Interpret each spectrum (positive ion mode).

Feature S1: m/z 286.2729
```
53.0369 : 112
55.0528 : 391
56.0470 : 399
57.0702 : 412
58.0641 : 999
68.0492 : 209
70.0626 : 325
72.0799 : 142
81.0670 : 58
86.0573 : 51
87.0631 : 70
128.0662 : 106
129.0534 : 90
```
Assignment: The ion is C17H36NO2+. It comes off at 2.2 min.
Annotated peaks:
  53.0369 = C4H5+
  55.0528 = C4H7+
  57.0702 = C4H9+
  58.0641 = C3H8N+
  68.0492 = C4H6N+
  72.0799 = C4H10N+

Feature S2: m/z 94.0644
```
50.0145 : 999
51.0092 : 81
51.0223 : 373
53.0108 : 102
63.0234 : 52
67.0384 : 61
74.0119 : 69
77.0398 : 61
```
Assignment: The ion is C6H8N+. Class: Benzene and substituted derivatives. It comes off at 1.3 min.
Annotated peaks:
  51.0223 = C4H3+
  63.0234 = C5H3+
  77.0398 = C6H5+

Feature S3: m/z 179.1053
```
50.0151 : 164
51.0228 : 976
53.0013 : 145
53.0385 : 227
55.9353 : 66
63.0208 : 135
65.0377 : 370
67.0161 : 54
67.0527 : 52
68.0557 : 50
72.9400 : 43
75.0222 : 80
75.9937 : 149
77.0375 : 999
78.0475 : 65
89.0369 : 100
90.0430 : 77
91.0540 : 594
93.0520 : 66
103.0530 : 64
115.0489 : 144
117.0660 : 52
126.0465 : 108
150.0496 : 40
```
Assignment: The ion is C11H15O2+. It comes off at 1.4 min.
Annotated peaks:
  51.0228 = C4H3+
  53.0013 = C3HO+
  53.0385 = C4H5+
  65.0377 = C5H5+
  67.0161 = C4H3O+
  67.0527 = C5H7+
  77.0375 = C6H5+
  89.0369 = C7H5+
  91.0540 = C7H7+
  103.0530 = C8H7+

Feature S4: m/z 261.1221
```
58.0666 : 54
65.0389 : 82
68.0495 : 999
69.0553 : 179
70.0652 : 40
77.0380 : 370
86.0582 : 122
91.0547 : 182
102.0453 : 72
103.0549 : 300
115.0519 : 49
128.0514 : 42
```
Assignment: C14H17N2O3+; most likely C14H16N2O3 as [M+H]+. No structure assigned. Class: Carboxylic acids and derivatives. It comes off at 1.0 min.
Possible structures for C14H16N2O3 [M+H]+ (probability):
  cyclo(Phe-4-Hyp), O=C1C(Cc2ccccc2)N=C(O)C2CC(O)CN12 0.33
  cyclo(-L-Phe-D-6-Hyp), O=C1C(Cc2ccccc2)N=C(O)C2(O)CCCN12 0.07
  CC12CCC(=O)N1C(Cc1ccccc1)C(=O)N2O 0.06
  O=C1NC(Cc2ccccc2)C(=O)N2CCC(O)C12 0.05
  something else 0.49
Annotated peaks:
  65.0389 = C5H5+
  68.0495 = C4H6N+
  70.0652 = C4H8N+
  77.0380 = C6H5+
  86.0582 = C4H8NO+
  91.0547 = C7H7+
  103.0549 = C8H7+

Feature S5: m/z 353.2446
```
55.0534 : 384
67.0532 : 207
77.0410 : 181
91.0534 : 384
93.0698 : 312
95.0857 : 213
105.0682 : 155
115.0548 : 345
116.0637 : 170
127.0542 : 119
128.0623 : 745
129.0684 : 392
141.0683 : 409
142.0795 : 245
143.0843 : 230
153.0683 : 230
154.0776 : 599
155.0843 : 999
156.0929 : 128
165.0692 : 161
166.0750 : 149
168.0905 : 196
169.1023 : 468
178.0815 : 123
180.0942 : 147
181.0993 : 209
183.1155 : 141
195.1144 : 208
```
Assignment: Tentative composition C24H33O2+. It comes off at 1.8 min.
Possible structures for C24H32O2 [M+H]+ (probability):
  CC(C=CC1CC1(C)c1ccc2c(c1)C(C)(C)CCC2(C)C)=CC(=O)O 0.43
  CCC(=CC=CC(C)=CC(=O)O)c1ccc2c(c1)C(C(C)C)CCC2C 0.07
  CC(C=CCC1CCc2cc3c(cc21)C(C)(C)CCC3(C)C)=CC(=O)O 0.05
  CC(C=CCC1(c2ccc3c(c2)C(C)(C)CCC3(C)C)CC1)=CC(=O)O 0.04
  CC(C=CCC1CCc2c1ccc1c2C(C)(C)CCC1(C)C)=CC(=O)O 0.04
  something else 0.37
Annotated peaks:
  55.0534 = C4H7+
  67.0532 = C5H7+
  91.0534 = C7H7+
  93.0698 = C7H9+
  95.0857 = C7H11+
  105.0682 = C8H9+
  115.0548 = C9H7+
  127.0542 = C10H7+
  129.0684 = C10H9+
  141.0683 = C11H9+
  143.0843 = C11H11+
  153.0683 = C12H9+
  155.0843 = C12H11+
  165.0692 = C13H9+
  169.1023 = C13H13+
  181.0993 = C14H13+
  183.1155 = C14H15+
  195.1144 = C15H15+

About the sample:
Species: Antarctic bacteria
Acquired on: Agilent QTOF
This injection: medium: CGA
Study: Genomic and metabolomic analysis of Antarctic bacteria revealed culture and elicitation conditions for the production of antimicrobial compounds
Keywords: Metabolome, Antarctic, Bacteria
